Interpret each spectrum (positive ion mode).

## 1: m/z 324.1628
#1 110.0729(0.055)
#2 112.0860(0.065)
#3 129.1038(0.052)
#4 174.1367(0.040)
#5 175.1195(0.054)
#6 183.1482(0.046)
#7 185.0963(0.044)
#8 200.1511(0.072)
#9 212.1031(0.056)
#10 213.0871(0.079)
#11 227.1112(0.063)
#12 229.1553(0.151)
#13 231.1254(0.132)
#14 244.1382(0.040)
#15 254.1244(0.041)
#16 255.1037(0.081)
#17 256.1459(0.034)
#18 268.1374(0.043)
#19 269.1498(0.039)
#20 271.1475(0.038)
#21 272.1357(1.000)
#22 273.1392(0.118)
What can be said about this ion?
No confident match or formula. It comes off at 3.3 min.

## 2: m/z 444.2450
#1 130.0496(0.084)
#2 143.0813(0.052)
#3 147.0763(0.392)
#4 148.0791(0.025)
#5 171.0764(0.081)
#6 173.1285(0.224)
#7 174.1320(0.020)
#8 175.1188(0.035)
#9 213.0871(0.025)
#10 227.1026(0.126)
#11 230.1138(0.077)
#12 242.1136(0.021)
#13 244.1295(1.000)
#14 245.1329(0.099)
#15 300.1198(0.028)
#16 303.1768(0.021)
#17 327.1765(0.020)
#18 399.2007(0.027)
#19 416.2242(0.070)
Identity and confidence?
Assigned ions: 244.1295 C10H18N3O4+, 147.0763 C5H11N2O3+. C19H34N5O7+; most likely C19H33N5O7 as [M+H]+. No structure assigned. (p = 0.97). It comes off at 3.4 min.
Structure candidates for C19H33N5O7 [M+H]+, most likely first: CCC(C)C(NC(=O)C(N)CO)C(=O)N1CCCC1C(=O)NC(CCC(N)=O)C(=O)O (in silico) (0.13) | CC(C)CC(NC(=O)C(N)CO)C(=O)N1CCCC1C(=O)NC(CCC(N)=O)C(=O)O (in silico) (0.06) | something else (0.81)

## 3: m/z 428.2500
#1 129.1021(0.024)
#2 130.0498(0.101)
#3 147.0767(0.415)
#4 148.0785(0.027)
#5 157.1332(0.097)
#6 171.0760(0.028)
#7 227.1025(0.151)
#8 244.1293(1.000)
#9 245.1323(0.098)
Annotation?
Fragments: 244.1293 C10H18N3O4+, 147.0767 C5H11N2O3+. C19H34N5O6+; most likely C19H33N5O6 as [M+H]+. No structure assigned. (p = 1.00). It comes off at 3.5 min.
Structure candidates for C19H33N5O6 [M+H]+, most likely first: CCC(C)C(NC(=O)C(C)N)C(=O)N1CCCC1C(=O)NC(CCC(N)=O)C(=O)O (in silico) (0.13) | CC(C)CC(NC(=O)C(C)N)C(=O)N1CCCC1C(=O)NC(CCC(N)=O)C(=O)O (in silico) (0.08) | something else (0.79)

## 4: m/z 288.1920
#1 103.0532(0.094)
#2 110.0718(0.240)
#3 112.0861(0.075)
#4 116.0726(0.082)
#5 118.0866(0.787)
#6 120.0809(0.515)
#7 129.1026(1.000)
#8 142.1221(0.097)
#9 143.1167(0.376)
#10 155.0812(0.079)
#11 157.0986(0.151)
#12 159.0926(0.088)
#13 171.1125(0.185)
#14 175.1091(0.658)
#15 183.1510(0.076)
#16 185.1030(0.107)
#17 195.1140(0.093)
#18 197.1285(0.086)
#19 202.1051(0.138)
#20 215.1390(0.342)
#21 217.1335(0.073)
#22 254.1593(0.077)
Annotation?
Peaks explained: 129.1026 C6H13N2O+, 118.0866 C5H12NO2+. C13H26N3O4+; most likely C13H25N3O4 as [M+H]+. No structure assigned. (p = 0.96). It comes off at 3.9 min.

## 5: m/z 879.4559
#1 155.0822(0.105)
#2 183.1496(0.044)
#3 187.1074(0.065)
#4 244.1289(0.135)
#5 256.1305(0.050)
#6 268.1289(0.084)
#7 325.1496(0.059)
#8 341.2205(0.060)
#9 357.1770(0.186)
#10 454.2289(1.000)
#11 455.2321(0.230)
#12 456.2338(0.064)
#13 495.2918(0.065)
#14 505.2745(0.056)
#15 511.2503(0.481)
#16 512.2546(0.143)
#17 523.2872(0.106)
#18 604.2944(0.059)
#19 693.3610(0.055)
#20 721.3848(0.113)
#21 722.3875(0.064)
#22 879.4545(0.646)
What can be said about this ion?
No confident match or formula. It comes off at 4.1 min.

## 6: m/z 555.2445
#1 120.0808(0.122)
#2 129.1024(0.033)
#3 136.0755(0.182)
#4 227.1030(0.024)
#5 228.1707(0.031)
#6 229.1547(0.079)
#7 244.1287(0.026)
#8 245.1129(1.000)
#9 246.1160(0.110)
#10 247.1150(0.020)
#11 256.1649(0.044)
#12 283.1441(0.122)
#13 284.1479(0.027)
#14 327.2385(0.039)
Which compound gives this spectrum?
Peaks explained: 245.1129 C10H17N2O5+, 136.0755 C8H10NO+. C28H35N4O8+; most likely C28H34N4O8 as [M+H]+. No structure assigned. Likely class: Polypeptides. (p = 0.97). It comes off at 4.1 min.
Structure candidates for C28H34N4O8 [M+H]+, most likely first: NC(Cc1ccccc1)C(=O)NC(Cc1ccc(O)cc1)C(=O)N1CCCC1C(=O)NC(CCC(=O)O)C(=O)O (in silico) (0.20) | NC(Cc1ccc(O)cc1)C(=O)NC(Cc1ccccc1)C(=O)N1CCCC1C(=O)NC(CCC(=O)O)C(=O)O (in silico) (0.03) | something else (0.77)

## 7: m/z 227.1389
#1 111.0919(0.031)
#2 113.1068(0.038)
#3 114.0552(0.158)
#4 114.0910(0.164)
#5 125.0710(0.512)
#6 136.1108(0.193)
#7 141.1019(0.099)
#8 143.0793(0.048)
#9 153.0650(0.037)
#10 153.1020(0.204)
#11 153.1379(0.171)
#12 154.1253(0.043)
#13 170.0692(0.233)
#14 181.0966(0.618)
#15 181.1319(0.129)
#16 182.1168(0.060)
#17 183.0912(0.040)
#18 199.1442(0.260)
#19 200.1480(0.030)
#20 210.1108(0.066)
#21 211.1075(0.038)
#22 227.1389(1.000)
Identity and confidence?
Assigned ions: 181.0966 C9H13N2O2+, 125.0710 C6H9N2O+. C11H19N2O3+; most likely C11H18N2O3 as [M+H]+. No structure assigned. (p = 0.98). It comes off at 4.4 min.

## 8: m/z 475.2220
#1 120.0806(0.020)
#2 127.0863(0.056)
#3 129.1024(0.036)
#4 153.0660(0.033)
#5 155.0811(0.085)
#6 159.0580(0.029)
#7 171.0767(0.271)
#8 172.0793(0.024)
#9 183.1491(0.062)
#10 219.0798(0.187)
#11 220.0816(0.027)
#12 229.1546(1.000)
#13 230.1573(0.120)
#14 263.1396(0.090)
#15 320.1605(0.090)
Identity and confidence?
Peaks explained: 320.1605 C16H22N3O4+, 263.1396 C14H19N2O3+, 229.1546 C11H21N2O3+, 171.0767 C7H11N2O3+. C20H35N4O7S+; most likely C20H34N4O7S as [M+H]+. No structure assigned. (p = 0.98). It comes off at 4.5 min.
Structure candidates for C20H34N4O7S [M+H]+, most likely first: CCC(C)C(NC(=O)C1CCCN1C(=O)C(CCSC)NC(=O)C(N)CC(=O)O)C(=O)O (in silico) (0.12) | CSCCC(NC(=O)C(N)CC(=O)O)C(=O)N1CCCC1C(=O)NC(CC(C)C)C(=O)O (in silico) (0.04) | something else (0.84)

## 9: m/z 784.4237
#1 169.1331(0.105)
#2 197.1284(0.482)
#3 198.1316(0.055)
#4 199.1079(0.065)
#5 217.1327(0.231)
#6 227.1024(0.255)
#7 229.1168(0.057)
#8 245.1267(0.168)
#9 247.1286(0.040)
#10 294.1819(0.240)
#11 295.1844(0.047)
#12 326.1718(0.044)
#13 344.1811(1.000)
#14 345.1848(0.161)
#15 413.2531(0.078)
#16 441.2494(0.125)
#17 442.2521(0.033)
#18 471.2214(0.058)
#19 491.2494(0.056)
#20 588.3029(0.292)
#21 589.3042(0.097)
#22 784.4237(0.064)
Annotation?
Main product ions: 588.3029 C29H42N5O8+, 344.1811 C15H26N3O6+, 197.1284 C10H17N2O2+. C39H58N7O10+; most likely C39H57N7O10 as [M+H]+. No structure assigned. (p = 0.98). It comes off at 5.2 min.
Structure candidates for C39H57N7O10 [M+H]+, most likely first: CC(C)C(NC(=O)C(CCC(=O)O)NC(=O)C1CCCN1C(=O)C(Cc1ccccc1)NC(=O)C1CCCN1C(=O)C(NC(=O)C1CCCN1)C(C)C)C(=O)O (in silico) (0.07) | CC(C)C(N)C(=O)N1CCCC1C(=O)N1CCCC1C(=O)NC(Cc1ccccc1)C(=O)N1CCCC1C(=O)NC(CCC(=O)O)C(=O)NC(C(=O)O)C(C)C (in silico) (0.04) | something else (0.89)

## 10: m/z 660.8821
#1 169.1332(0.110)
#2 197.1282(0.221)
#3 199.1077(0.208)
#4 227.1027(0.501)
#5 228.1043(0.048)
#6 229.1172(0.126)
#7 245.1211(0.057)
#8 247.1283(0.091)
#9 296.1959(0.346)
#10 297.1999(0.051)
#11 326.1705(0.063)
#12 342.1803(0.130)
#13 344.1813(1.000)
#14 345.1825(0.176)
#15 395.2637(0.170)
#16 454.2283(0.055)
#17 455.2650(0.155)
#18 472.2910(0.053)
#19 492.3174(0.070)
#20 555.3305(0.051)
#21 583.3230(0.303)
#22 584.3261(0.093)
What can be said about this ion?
Not annotated. It comes off at 5.3 min.

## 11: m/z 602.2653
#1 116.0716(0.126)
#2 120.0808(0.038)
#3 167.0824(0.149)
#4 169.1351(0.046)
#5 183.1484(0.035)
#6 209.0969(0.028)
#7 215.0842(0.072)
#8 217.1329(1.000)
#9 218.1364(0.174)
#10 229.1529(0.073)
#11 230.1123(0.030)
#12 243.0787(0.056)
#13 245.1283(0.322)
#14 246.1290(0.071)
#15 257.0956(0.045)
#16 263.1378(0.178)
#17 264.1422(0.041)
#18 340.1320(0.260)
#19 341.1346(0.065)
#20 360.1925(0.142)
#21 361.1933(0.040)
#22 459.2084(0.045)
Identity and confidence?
Fragment formulas: 340.1320 C15H22N3O4S+, 245.1283 C14H17N2O2+, 217.1329 C13H17N2O+, 167.0824 C8H11N2O2+. C29H40N5O7S+; most likely C29H39N5O7S as [M+H]+. No structure assigned. (p = 0.96). It comes off at 5.7 min.
Structure candidates for C29H39N5O7S [M+H]+, most likely first: CSCCC(NC(=O)C1CCC(=O)N1)C(=O)N1CCCC1C(=O)NC(Cc1ccccc1)C(=O)N1CCCC1C(=O)O (in silico) (0.22) | something else (0.78)

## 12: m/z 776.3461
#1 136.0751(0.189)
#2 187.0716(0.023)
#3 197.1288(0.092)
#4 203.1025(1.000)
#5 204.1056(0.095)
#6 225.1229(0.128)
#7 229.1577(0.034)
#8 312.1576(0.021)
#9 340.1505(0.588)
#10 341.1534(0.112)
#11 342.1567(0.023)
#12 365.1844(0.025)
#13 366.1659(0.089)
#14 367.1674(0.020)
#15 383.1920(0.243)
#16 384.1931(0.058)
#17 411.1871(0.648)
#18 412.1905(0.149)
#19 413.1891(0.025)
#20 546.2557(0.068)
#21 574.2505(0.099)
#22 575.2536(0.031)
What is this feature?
Fragment formulas: 225.1229 C11H17N2O3+, 203.1025 C8H15N2O4+, 197.1288 C10H17N2O2+, 136.0751 C8H10NO+. C35H50N7O13+; most likely C35H49N7O13 as [M+H]+. No structure assigned. (p = 0.96). It comes off at 5.7 min.
Structure candidates for C35H49N7O13 [M+H]+, most likely first: CC(C)CC(NC(=O)C1CCC(=O)N1)C(=O)NC(CC(=O)O)C(=O)NC(C)C(=O)NC(Cc1ccc(O)cc1)C(=O)N1CCCC1C(=O)NC(CO)C(=O)O (in silico) (0.10) | something else (0.90)

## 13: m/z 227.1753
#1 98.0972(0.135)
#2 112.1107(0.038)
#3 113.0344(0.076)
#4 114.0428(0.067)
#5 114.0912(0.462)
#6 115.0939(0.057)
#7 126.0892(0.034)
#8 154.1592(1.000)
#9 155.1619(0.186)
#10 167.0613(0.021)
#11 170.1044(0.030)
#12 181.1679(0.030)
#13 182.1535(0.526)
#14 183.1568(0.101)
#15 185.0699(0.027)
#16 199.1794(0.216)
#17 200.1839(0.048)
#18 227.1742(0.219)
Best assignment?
Fragment formulas: 199.1794 C11H23N2O+, 182.1535 C11H20NO+, 154.1592 C10H20N+, 114.0912 C6H12NO+, 113.0344 C4H5N2O2+, 98.0972 C6H12N+. C12H23N2O2+; most likely C12H22N2O2 as [M+H]+. No structure assigned. Likely class: Carboxylic acids and derivatives. (p = 0.98). It comes off at 5.8 min.
Structure candidates for C12H22N2O2 [M+H]+, most likely first: Cyclo(L-leucyl-leucyl), CC(C)CC1NC(=O)C(CC(C)C)NC1=O (0.49) | Cyclo-(Leu-Ile), CCC(C)C1N=C(O)C(CC(C)C)N=C1O (0.06) | cyclo(L-isoleucyl-isoleucyl), CCC(C)C1NC(=O)C(C(C)CC)NC1=O (0.05) | something else (0.40)

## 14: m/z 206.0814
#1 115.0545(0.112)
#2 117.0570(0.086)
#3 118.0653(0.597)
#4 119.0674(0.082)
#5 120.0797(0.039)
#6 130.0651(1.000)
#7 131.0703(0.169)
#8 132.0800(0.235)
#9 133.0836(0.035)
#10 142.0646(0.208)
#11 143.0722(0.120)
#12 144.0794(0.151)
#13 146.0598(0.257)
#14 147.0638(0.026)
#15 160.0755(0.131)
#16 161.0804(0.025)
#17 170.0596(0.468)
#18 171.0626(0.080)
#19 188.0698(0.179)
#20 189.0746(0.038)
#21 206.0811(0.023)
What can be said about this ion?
The precursor loses H4O2 (two waters) to 170.0596. Diagnostic: 130.0651 indolylmethyl (quinolinium). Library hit: Indolelactic acid; C11H11NO3; [M+H]+; O=C(O)C(O)Cc1c[nH]c2ccccc12. It comes off at 5.8 min.

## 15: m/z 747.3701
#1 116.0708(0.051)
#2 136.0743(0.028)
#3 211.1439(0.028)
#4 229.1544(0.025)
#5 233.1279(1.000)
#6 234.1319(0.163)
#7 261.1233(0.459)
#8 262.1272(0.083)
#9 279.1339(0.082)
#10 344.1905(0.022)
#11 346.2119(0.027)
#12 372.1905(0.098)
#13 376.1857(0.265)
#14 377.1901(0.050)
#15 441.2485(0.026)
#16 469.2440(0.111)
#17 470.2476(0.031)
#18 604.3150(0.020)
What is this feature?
C39H51N6O9+; most likely C39H50N6O9 as [M+H]+. No structure assigned. (p = 0.96). It comes off at 5.9 min.

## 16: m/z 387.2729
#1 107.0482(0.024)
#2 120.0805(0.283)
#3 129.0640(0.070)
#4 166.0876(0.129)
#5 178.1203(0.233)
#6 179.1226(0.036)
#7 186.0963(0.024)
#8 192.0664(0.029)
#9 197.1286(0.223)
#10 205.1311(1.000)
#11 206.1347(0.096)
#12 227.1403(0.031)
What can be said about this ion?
Fragments: 205.1311 C10H18N2NaO+, 197.1286 C10H17N2O2+, 178.1203 C9H17NNaO+, 120.0805 C8H10N+. Ion formula C20H36N4NaO2+; adduct and structure open. (p = 0.98). It comes off at 6.1 min.

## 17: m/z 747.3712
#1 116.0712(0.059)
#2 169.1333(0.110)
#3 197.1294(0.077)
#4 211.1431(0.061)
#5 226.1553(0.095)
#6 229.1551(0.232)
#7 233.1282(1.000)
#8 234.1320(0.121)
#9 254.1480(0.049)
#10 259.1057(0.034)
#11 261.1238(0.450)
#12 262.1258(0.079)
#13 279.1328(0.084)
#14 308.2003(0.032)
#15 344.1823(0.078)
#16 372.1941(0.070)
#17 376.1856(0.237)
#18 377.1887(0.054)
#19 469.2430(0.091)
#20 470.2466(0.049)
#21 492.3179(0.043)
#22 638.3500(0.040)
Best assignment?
Main product ions: 376.1856 C19H26N3O5+, 261.1238 C14H17N2O3+, 233.1282 C13H17N2O2+, 229.1551 C11H21N2O3+, 226.1553 C11H20N3O2+, 169.1333 C9H17N2O+. C39H51N6O9+; most likely C39H50N6O9 as [M+H]+. No structure assigned. (p = 0.93). It comes off at 6.1 min.

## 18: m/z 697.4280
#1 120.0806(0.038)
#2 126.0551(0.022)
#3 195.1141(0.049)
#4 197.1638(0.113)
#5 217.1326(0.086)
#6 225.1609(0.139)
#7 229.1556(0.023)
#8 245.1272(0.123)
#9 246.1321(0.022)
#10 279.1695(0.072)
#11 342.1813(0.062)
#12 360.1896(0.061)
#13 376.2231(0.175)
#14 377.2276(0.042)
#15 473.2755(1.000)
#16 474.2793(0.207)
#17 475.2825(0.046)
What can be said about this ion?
Main product ions: 473.2755 C25H37N4O5+, 376.2231 C20H30N3O4+, 342.1813 C19H24N3O3+, 279.1695 C15H23N2O3+, 217.1326 C13H17N2O+. C37H57N6O7+; most likely C37H56N6O7 as [M+H]+. No structure assigned. Likely class: Polypeptides. (p = 0.96). It comes off at 6.2 min.

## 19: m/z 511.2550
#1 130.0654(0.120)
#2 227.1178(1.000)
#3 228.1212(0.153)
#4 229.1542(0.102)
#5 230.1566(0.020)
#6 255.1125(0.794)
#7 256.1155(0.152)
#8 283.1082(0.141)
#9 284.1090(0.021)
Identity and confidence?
Assigned ions: 283.1082 C16H15N2O3+, 255.1125 C15H15N2O2+, 227.1178 C14H15N2O+. C27H35N4O6+; most likely C27H34N4O6 as [M+H]+. No structure assigned. (p = 0.95). It comes off at 6.5 min.

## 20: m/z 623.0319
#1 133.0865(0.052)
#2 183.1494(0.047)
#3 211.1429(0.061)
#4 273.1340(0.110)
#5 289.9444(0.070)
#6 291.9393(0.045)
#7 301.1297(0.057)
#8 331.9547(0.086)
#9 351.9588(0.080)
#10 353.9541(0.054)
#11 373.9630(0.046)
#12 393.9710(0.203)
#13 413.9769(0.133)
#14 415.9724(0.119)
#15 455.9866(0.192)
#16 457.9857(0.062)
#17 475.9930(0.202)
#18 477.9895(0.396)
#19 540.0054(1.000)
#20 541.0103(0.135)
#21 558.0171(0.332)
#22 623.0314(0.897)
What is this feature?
Not annotated. It comes off at 6.6 min.

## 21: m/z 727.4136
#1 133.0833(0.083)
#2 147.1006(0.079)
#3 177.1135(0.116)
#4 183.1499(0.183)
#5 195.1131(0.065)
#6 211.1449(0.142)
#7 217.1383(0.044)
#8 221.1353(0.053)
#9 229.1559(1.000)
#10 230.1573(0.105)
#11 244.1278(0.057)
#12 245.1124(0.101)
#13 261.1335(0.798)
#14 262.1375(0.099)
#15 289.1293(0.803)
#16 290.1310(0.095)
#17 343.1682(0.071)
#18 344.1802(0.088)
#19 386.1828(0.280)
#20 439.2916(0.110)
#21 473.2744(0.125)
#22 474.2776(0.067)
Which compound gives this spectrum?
No confident match or formula. It comes off at 6.6 min.

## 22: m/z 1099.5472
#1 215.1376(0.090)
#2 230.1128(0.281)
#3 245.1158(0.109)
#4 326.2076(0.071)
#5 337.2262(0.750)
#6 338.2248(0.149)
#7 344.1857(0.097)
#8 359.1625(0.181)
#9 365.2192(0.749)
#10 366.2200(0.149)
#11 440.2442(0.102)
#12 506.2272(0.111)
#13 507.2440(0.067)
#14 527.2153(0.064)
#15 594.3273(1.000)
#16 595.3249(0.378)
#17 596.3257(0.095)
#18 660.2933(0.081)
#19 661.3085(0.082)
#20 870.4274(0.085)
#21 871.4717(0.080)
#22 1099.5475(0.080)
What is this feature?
Unknown. It comes off at 6.7 min.

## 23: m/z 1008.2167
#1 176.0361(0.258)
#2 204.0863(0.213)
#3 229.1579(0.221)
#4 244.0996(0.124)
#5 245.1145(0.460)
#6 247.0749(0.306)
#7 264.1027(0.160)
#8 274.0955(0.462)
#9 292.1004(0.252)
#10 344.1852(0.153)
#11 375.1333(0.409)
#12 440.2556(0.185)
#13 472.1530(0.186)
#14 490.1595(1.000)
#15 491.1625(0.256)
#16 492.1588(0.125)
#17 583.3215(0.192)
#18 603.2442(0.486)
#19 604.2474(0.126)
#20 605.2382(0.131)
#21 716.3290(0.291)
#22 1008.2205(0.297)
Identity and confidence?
No annotation. It comes off at 6.8 min.

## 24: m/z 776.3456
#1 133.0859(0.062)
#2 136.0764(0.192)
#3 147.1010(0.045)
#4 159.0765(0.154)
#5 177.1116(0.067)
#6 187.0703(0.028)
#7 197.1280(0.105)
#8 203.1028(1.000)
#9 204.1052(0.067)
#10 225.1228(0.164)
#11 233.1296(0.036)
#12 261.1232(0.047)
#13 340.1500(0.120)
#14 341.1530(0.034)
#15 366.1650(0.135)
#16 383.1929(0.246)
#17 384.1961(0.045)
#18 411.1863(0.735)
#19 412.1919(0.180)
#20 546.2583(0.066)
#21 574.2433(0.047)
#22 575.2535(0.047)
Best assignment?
Fragments: 383.1929 C17H27N4O6+, 203.1028 C8H15N2O4+. C35H50N7O13+; most likely C35H49N7O13 as [M+H]+. No structure assigned. (p = 0.94). It comes off at 7.2 min.
Structure candidates for C35H49N7O13 [M+H]+, most likely first: CC(C)CC(NC(=O)C1CCC(=O)N1)C(=O)NC(CC(=O)O)C(=O)NC(C)C(=O)NC(Cc1ccc(O)cc1)C(=O)N1CCCC1C(=O)NC(CO)C(=O)O (in silico) (0.10) | something else (0.90)

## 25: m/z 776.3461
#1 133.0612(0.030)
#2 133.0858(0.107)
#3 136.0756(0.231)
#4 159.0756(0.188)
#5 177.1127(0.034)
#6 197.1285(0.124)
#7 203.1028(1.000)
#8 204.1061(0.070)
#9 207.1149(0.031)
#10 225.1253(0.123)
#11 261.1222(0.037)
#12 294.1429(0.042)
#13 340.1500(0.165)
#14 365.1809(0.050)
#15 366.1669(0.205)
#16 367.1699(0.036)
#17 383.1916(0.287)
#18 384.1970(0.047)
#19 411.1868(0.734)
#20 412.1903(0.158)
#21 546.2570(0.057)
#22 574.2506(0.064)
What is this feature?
Assigned ions: 203.1028 C8H15N2O4+, 159.0756 C6H11N2O3+, 136.0756 C8H10NO+. C35H50N7O13+; most likely C35H49N7O13 as [M+H]+. No structure assigned. (p = 0.94). It comes off at 7.4 min.
Structure candidates for C35H49N7O13 [M+H]+, most likely first: CC(C)CC(NC(=O)C1CCC(=O)N1)C(=O)NC(CC(=O)O)C(=O)NC(C)C(=O)NC(Cc1ccc(O)cc1)C(=O)N1CCCC1C(=O)NC(CO)C(=O)O (in silico) (0.10) | something else (0.90)

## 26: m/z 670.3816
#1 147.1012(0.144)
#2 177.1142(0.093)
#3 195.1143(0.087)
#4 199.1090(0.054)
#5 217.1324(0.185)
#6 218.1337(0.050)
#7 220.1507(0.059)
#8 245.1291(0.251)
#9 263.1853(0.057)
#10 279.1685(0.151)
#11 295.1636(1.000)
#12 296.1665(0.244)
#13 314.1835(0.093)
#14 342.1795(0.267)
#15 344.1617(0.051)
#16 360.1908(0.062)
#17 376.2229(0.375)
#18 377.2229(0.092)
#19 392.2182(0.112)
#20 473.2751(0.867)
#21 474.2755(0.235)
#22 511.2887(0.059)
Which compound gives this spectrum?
Peaks explained: 473.2751 C25H37N4O5+, 376.2229 C20H30N3O4+, 245.1291 C14H17N2O2+, 147.1012 C7H15O3+. C35H52N5O8+; most likely C35H51N5O8 as [M+H]+. No structure assigned. Likely class: Polypeptides. (p = 0.93). It comes off at 7.7 min.

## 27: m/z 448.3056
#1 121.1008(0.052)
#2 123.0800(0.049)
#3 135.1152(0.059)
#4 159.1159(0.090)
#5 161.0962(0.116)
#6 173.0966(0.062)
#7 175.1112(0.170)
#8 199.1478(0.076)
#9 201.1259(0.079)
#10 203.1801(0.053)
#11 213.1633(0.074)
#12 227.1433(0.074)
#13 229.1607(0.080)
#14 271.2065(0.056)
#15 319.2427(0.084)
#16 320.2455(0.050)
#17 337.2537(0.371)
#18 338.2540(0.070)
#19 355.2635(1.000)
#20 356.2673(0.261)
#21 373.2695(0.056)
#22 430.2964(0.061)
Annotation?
Fragment formulas: 355.2635 C24H35O2+, 337.2537 C24H33O+, 319.2427 C24H31+, 175.1112 C12H15O+, 161.0962 C11H13O+, 159.1159 C12H15+. Ion formula C26H42NO5+; adduct and structure open. (p = 1.00). It comes off at 7.8 min.

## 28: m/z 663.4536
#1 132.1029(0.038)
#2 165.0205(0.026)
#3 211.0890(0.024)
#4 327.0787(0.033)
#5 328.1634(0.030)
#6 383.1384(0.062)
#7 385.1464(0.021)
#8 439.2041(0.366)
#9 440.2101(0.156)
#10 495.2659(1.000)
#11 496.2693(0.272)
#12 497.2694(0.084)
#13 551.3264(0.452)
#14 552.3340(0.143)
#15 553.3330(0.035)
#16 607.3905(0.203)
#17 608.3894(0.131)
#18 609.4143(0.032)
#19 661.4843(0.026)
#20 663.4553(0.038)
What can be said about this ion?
The precursor loses C4H8 (butene) to 607.3905. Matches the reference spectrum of Tris(2,4-di-tert-butylphenyl)phosphate. Formula C42H63O4P, ion [M+H]+, structure CC(C)(C)c1ccc(OP(=O)(Oc2ccc(C(C)(C)C)cc2C(C)(C)C)Oc2ccc(C(C)(C)C)cc2C(C)(C)C)c(C(C)(C)C)c1. It comes off at 9.9 min.

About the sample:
Species: Cutibacterium acnes and Staphylococcus aureus
MS platform: maXis
Study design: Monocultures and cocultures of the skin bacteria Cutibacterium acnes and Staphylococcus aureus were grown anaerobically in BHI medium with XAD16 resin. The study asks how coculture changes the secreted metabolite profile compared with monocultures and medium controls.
Medium: BHI with XAD16
Extract: methanol-water (4:1)
Material: culture XAD16 extract
Method: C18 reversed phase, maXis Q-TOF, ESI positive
Strain: KPA171202 and JE2
Treatment: coculture
Setting: anaerobic
Data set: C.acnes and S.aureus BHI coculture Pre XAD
Keywords: S. aureus, C. acnes, Coculture, skin microorganism
